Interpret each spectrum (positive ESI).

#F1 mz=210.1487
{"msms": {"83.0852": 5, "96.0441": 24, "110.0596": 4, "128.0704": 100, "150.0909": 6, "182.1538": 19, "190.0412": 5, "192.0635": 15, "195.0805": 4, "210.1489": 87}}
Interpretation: The ion is C12H20NO2+. Confidence 1.00. RT 12.3 min.
Assigned peaks: 83.0852 C6H11+; 96.0441 C5H6NO+; 110.0596 C6H8NO+; 128.0704 C6H10NO2+; 150.0909 C9H12NO+; 182.1538 C11H20NO+; 210.1489 precursor

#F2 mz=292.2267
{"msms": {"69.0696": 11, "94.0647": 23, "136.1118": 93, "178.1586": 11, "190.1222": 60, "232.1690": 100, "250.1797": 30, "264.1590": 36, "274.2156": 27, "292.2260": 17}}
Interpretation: Likely formula C18H29NO2 ([M+H]+, ion C18H30NO2+). Confidence 0.99. RT 13.3 min.
Assigned peaks: 69.0696 C5H9+; 94.0647 C6H8N+; 136.1118 C9H14N+; 178.1586 C12H20N+; 190.1222 C12H16NO+; 232.1690 C15H22NO+; 250.1797 C15H24NO2+; 274.2156 C18H28NO+; 292.2260 precursor
Structure candidates for C18H29NO2 [M+H]+, most likely first: CC(C)c1cccc(C(C)C)c1NC(=O)CCCCCO (in silico) (15%); not listed (85%)

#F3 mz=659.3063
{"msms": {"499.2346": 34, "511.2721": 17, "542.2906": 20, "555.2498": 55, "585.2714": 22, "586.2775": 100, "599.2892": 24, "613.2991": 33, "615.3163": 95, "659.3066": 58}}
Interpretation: Likely formula C36H42N4O8 ([M+H]+, ion C36H43N4O8+). Confidence 0.90. RT 13.3 min.
Assigned peaks: 511.2721 C33H37NO4+•; 542.2906 C34H40NO5+; 615.3163 C35H43N4O6+; 659.3066 precursor

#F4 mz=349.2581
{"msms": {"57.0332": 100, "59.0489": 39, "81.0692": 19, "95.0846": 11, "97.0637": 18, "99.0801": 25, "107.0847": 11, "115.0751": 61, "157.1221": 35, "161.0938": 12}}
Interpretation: The ion is C18H37O6+. Confidence 0.99. RT 13.5 min.
Assigned peaks: 57.0332 C3H5O+; 59.0489 C3H7O+; 81.0692 C6H9+; 95.0846 C7H11+; 97.0637 C6H9O+; 99.0801 C6H11O+; 107.0847 C8H11+; 115.0751 C6H11O2+; 157.1221 C9H17O2+

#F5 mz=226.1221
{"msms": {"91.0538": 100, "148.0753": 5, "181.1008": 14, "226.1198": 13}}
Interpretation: The ion is C15H16NO+. Confidence 1.00. RT 14.3 min.
Assigned peaks: 91.0538 C7H7+; 148.0753 C9H10NO+; 181.1008 C14H13+; 226.1198 precursor

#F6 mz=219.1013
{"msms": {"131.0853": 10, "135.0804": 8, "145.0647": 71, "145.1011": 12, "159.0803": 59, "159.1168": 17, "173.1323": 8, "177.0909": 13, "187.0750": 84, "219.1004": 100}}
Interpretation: The ion is C13H15O3+. Confidence 1.00. RT 14.6 min.
Assigned peaks: 131.0853 C10H11+; 135.0804 C9H11O+; 145.0647 C10H9O+; 145.1011 C11H13+; 159.0803 C11H11O+; 177.0909 C11H13O2+; 187.0750 C12H11O2+; 219.1004 precursor

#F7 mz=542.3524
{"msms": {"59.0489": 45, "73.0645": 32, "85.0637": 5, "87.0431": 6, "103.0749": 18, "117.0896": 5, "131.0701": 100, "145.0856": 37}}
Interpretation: Likely formula C25H48O11 ([M+NH4]+, ion C25H52NO11+). Confidence 0.95. RT 15.5 min.
Assigned peaks: 59.0489 C3H7O+; 73.0645 C4H9O+; 85.0637 C5H9O+; 87.0431 C4H7O2+; 103.0749 C5H11O2+; 131.0701 C6H11O3+; 145.0856 C7H13O3+

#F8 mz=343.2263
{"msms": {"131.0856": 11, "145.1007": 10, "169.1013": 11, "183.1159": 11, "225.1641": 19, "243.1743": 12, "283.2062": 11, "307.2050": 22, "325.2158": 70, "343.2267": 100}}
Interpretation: The ion is C22H31O3+. Confidence 1.00. RT 15.5 min.
Assigned peaks: 131.0856 C10H11+; 145.1007 C11H13+; 169.1013 C13H13+; 183.1159 C14H15+; 225.1641 C17H21+; 243.1743 C17H23O+; 307.2050 C22H27O+; 325.2158 C22H29O2+; 343.2267 precursor
Structure candidates, most likely first: Iloprost, CC#CCC(C)C(O)C=CC1C(O)CC2CC(=CCCCC(=O)O)CC21 as [M+H-H2O]+ (6%); CC12CCC3C(CC(O)C45CC4CCC35C)C1CCC21C=CC(=O)O1 as [M+H]+ (4%); not listed (90%)

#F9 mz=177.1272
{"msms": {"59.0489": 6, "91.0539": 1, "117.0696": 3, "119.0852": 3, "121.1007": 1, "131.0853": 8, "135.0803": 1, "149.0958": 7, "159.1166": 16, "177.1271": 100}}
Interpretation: The ion is C12H17O+. Confidence 1.00. RT 15.8 min.
Assigned peaks: 59.0489 C3H7O+; 91.0539 C7H7+; 117.0696 C9H9+; 119.0852 C9H11+; 121.1007 C9H13+; 131.0853 C10H11+; 135.0803 C9H11O+; 149.0958 C10H13O+; 159.1166 C12H15+; 177.1271 precursor

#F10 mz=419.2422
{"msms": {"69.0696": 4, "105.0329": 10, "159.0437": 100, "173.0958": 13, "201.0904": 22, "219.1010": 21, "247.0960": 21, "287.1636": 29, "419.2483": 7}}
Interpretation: Best ion formula, uncertain: C24H35O6+. Confidence 0.64. RT 16.0 min.
Assigned peaks: 69.0696 C5H9+; 105.0329 C7H5O+; 159.0437 C10H7O2+; 173.0958 C12H13O+; 201.0904 C13H13O2+; 219.1010 C13H15O3+; 247.0960 C14H15O4+; 287.1636 C18H23O3+

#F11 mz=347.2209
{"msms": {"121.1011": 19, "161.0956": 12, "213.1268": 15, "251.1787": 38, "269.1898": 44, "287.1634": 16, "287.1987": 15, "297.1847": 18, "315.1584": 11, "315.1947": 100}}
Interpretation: Likely formula C21H30O4 ([M+H]+, ion C21H31O4+). Confidence 0.87. RT 16.0 min.
Assigned peaks: 121.1011 C9H13+; 161.0956 C11H13O+; 213.1268 C15H17O+; 251.1787 C19H23+; 269.1898 C19H25O+; 287.1634 C18H23O3+; 297.1847 C20H25O2+; 315.1947 C20H27O3+

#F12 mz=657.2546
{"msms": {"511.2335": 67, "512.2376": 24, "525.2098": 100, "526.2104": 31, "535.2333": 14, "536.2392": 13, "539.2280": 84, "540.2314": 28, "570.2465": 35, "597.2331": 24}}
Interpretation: No confident match or formula. RT 16.1 min.

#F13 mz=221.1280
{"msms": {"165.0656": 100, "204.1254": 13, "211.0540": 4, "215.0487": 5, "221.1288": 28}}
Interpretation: The ion is C12H17N2O2+. Confidence 0.91. RT 17.0 min.
Assigned peaks: 165.0656 C8H9N2O2+; 204.1254 C12H16N2O+•; 221.1288 precursor
Structure candidates for C12H16N2O2 [M+H]+, most likely first: 2,2,4-trimethyl-6-nitro-3,4-dihydro-1H-quinoline, CC1CC(C)(C)Nc2ccc([N+](=O)[O-])cc21 (13%); not listed (87%)

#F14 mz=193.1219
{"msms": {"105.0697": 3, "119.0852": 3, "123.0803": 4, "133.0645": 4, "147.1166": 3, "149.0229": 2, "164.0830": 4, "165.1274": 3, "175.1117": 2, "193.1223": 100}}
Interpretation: The ion is C12H17O2+. Confidence 0.99. RT 17.0 min.
Assigned peaks: 105.0697 C8H9+; 119.0852 C9H11+; 123.0803 C8H11O+; 133.0645 C9H9O+; 147.1166 C11H15+; 164.0830 C10H12O2+•; 165.1274 C11H17O+; 175.1117 C12H15O+; 193.1223 precursor

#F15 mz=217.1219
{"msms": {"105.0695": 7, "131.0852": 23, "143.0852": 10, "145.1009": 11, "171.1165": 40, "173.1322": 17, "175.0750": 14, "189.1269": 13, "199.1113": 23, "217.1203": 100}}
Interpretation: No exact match. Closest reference: parthenolide, C=C1C(=O)OC2C1CCC(C)=CCCC1(C)OC21 ([M+H-H2O]+ 231.1380), shifted by -14.0157 (-CH2). Ion formula C14H17O2+. Treat the relationship as a lead only. RT 17.1 min.
Assigned peaks: 105.0695 C8H9+; 131.0852 C10H11+; 143.0852 C11H11+; 145.1009 C11H13+; 171.1165 C13H15+; 173.1322 C13H17+; 175.0750 C11H11O2+; 189.1269 C13H17O+; 199.1113 C14H15O+; 217.1203 precursor

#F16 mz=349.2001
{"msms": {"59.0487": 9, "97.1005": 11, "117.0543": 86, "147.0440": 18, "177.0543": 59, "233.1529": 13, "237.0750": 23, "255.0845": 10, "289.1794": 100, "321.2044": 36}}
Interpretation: The ion is C20H29O5+. Confidence 0.99. RT 17.1 min.
Assigned peaks: 59.0487 C3H7O+; 97.1005 C7H13+; 117.0543 C5H9O3+; 147.0440 C9H7O2+; 177.0543 C10H9O3+; 233.1529 C15H21O2+; 237.0750 C12H13O5+; 289.1794 C18H25O3+

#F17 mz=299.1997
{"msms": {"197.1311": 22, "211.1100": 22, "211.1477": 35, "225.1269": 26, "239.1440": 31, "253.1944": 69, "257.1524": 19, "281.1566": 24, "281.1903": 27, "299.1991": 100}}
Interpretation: The ion is C20H27O2+. Confidence 0.95. RT 17.2 min.
Assigned peaks: 211.1477 C16H19+; 225.1269 C16H17O+; 253.1944 C19H25+; 257.1524 C17H21O2+; 281.1903 C20H25O+; 299.1991 precursor

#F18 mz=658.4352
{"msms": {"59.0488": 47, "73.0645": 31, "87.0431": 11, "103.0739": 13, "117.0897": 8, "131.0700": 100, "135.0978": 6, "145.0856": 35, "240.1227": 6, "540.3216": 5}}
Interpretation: Likely formula C31H60O13 ([M+NH4]+, ion C31H64NO13+). Confidence 0.90. RT 17.7 min.
Assigned peaks: 59.0488 C3H7O+; 73.0645 C4H9O+; 87.0431 C4H7O2+; 131.0700 C6H11O3+; 145.0856 C7H13O3+; 240.1227 C12H18NO4+

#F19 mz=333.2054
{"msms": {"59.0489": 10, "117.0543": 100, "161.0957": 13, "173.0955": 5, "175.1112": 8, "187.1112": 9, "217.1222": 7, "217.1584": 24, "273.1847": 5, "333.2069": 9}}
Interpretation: The ion is C20H29O4+. Confidence 0.99. RT 17.8 min.
Assigned peaks: 59.0489 C3H7O+; 117.0543 C5H9O3+; 161.0957 C11H13O+; 173.0955 C12H13O+; 175.1112 C12H15O+; 187.1112 C13H15O+; 217.1222 C14H17O2+; 217.1584 C15H21O+; 273.1847 C18H25O2+; 333.2069 precursor

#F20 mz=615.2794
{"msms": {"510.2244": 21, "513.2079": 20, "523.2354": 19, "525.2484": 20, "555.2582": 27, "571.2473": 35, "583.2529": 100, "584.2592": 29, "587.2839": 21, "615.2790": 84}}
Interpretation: Likely formula C34H38N4O7 ([M+H]+, ion C34H39N4O7+). Confidence 0.96. RT 17.8 min.
Assigned peaks: 510.2244 C30H30N4O4+•; 523.2354 C33H33NO5+•; 525.2484 C31H33N4O4+; 555.2582 C32H35N4O5+; 583.2529 C33H35N4O6+; 587.2839 C33H39N4O6+; 615.2790 precursor

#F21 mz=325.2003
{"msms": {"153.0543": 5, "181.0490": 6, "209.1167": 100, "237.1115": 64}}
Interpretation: Likely formula C18H28O5 ([M+H]+, ion C18H29O5+). Confidence 0.83. RT 17.8 min.
Assigned peaks: 153.0543 C8H9O3+; 181.0490 C9H9O4+; 209.1167 C12H17O3+; 237.1115 C13H17O4+

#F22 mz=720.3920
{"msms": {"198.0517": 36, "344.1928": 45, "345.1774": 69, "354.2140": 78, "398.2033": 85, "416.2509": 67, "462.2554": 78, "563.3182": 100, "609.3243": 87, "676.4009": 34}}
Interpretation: Likely formula C37H55N5O8 ([M+Na]+, ion C37H55N5NaO8+). Confidence 0.93. RT 17.9 min.
Assigned peaks: 198.0517 C10H9NNaO2+; 344.1928 C14H26N5O5+; 345.1774 C17H26N2NaO4+; 563.3182 C30H44N4NaO5+; 609.3243 C31H46N4NaO7+

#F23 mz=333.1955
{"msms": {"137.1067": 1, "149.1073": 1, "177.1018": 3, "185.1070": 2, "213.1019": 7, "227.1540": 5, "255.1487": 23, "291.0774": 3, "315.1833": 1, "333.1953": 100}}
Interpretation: Likely formula C22H24N2O ([M+H]+, ion C22H25N2O+). Confidence 0.99. RT 18.0 min.
Assigned peaks: 137.1067 C8H13N2+; 149.1073 C9H13N2+; 177.1018 C10H13N2O+; 185.1070 C12H13N2+; 213.1019 C13H13N2O+; 227.1540 C15H19N2+; 255.1487 C16H19N2O+; 333.1953 precursor
Structure candidates for C22H24N2O [M+H]+, most likely first: CCCCc1nc(Cc2ccccc2)c(=O)[nH]c1Cc1ccccc1 (in silico) (11%); not listed (89%)

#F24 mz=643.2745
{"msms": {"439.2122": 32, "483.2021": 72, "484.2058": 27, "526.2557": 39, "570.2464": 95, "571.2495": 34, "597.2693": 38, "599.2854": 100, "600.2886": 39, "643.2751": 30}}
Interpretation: Likely formula C35H38N4O8 ([M+H]+, ion C35H39N4O8+). Confidence 0.99. RT 18.2 min.
Assigned peaks: 439.2122 C27H27N4O2+; 483.2021 C28H27N4O4+; 597.2693 C34H37N4O6+; 599.2854 C34H39N4O6+; 643.2751 precursor

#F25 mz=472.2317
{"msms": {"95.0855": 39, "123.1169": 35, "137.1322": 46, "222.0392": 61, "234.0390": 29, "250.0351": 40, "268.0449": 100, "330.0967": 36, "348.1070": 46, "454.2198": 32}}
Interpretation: Likely formula C26H33NO7 ([M+H]+, ion C26H34NO7+). Confidence 0.95. RT 18.6 min.
Assigned peaks: 95.0855 C7H11+; 123.1169 C9H15+; 137.1322 C10H17+; 222.0392 C10H8NO5+; 234.0390 C11H8NO5+; 250.0351 C11H8NO6+; 268.0449 C11H10NO7+; 330.0967 C17H16NO6+; 348.1070 C17H18NO7+

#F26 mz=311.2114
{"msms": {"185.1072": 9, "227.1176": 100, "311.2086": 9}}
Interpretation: The ion is C20H27N2O+. Class: Organonitrogen compounds. Confidence 1.00. RT 18.6 min.
Assigned peaks: 185.1072 C12H13N2+; 227.1176 C14H15N2O+; 311.2086 precursor

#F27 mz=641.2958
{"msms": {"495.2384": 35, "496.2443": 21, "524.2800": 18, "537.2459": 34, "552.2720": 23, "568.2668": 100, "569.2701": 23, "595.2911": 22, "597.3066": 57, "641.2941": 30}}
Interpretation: Likely formula C36H40N4O7 ([M+H]+, ion C36H41N4O7+). Class: Tetrapyrroles and derivatives. Confidence 0.92. RT 19.0 min.
Assigned peaks: 495.2384 C30H31N4O3+; 496.2443 C27H34N3O6+; 524.2800 C34H38NO4+; 537.2459 C29H35N3O7+•; 568.2668 C33H36N4O5+•; 595.2911 C35H39N4O5+; 597.3066 C35H41N4O5+; 641.2941 precursor
Structure candidates for C36H40N4O7 [M+H]+, most likely first: CCC1c2cc3[nH]c4c(c3C)C(=O)C(O)(C(=O)OC)c4c3nc(cc4[nH]c(cc(n2)C1C)c(C(C)=O)c4C)C(C)C3CCC(=O)OC (4%); CCC1=C(C)C2=CC3=NC(=C(C)C3=CO)C=C3NC(=C(CC(=O)OC)C4=NC(=CC1=N2)C(C)=C4C(=O)OC)C(CCC(=O)OC)C3C (3%); CCC1=C(C)C2=NC1=CC1=NC(=C(CC(=O)OC)C3=NC(=CC4=NC(=C2)C(C(C)O)=C4C)C(C)C3CCC(=O)OC)C(C(=O)O)=C1C (in silico) (3%); not listed (90%)

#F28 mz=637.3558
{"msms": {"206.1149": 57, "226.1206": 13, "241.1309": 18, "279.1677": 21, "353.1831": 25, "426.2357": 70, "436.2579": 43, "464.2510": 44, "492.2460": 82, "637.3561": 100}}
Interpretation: Likely formula C33H50N4O7 ([M+Na]+, ion C33H50N4NaO7+). Confidence 0.93. RT 19.0 min.
Assigned peaks: 206.1149 C10H17NNaO2+; 226.1206 C13H17NNaO+; 241.1309 C13H18N2NaO+; 279.1677 C13H24N2NaO3+; 353.1831 C19H26N2NaO3+; 426.2357 C22H33N3NaO4+; 464.2510 C25H35N3NaO4+; 492.2460 C26H35N3NaO5+; 637.3561 precursor

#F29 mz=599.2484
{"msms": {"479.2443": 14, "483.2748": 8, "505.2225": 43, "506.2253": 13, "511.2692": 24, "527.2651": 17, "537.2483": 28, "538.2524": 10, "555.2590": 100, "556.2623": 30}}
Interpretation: Likely formula C33H34N4O7 ([M+H]+, ion C33H35N4O7+). Confidence 0.95. RT 19.3 min.
Assigned peaks: 479.2443 C30H31N4O2+; 483.2748 C30H35N4O2+; 511.2692 C31H35N4O3+; 527.2651 C31H35N4O4+; 537.2483 C32H33N4O4+; 555.2590 C32H35N4O5+

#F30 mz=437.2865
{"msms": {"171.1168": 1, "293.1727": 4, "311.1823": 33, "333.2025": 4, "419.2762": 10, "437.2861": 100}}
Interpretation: Likely formula C23H42O6 ([M+Na]+, ion C23H42NaO6+). Confidence 0.93. RT 19.3 min.
Assigned peaks: 171.1168 C13H15+; 293.1727 C15H26NaO4+; 311.1823 C15H28NaO5+; 333.2025 C18H30NaO4+; 419.2762 C23H40NaO5+; 437.2861 precursor
Structure candidates for C23H42O6 [M+Na]+, most likely first: CC(C)CC1OC(=O)C(C)C(O)C(C)C(O)C(C)CC(C)C(=O)C(C)C(O)C1C (10%); CCC1OC(=O)C(C)C(C)C(C)C(C)C(C)(O)CC(C)C(=O)C(C)C(O)C1(C)O (5%); CCC(C)C1OC(=O)C(C)C(O)C(C)C(O)C(C)CC(C)C(=O)C(C)C(O)C1C (3%); not listed (82%)

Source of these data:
Source given for the study: environmental samples
Mass spectrometer: Q Exactive
Preparation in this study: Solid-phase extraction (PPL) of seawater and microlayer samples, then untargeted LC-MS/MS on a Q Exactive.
Sample: material: dissolved organic matter; extract: solid-phase extraction (PPL); setting: seaspray mesocosm
Project: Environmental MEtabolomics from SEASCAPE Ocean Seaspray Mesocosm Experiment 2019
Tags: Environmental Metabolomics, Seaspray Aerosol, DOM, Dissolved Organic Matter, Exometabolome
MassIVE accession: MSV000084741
